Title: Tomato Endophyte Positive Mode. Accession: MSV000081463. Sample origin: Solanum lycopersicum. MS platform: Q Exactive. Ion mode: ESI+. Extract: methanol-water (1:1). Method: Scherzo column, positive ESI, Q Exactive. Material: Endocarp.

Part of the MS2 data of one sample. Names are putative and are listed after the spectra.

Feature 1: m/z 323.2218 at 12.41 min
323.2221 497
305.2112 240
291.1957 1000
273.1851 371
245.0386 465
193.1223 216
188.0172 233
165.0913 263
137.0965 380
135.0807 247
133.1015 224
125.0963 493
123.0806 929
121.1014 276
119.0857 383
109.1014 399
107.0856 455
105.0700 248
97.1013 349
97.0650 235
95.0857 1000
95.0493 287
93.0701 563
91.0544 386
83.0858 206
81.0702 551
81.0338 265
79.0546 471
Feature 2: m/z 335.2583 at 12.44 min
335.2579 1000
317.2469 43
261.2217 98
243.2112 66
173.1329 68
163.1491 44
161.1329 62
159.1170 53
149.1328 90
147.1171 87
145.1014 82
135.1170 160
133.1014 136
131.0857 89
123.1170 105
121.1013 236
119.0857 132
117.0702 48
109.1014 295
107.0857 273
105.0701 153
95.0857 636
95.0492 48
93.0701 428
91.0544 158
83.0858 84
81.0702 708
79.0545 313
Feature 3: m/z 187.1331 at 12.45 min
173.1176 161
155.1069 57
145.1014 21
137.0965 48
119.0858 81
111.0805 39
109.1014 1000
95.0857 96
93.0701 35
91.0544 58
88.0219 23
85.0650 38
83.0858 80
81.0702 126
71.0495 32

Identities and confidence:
1 (323.2218): Ion C19H31O4+, likely [M+H]+ of C19H30O4; structure open.
2 (335.2583): Composition C21H35O3+; not identified further. Confidence 1.00.
3 (187.1331): Ion C10H19O3+, likely [M+H]+ of C10H18O3; structure open. Class: Fatty Acyls.
Ranked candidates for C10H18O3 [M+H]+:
Methyl 9-oxononanoate, COC(=O)CCCCCCCC=O, p=0.29
none of these, p=0.71
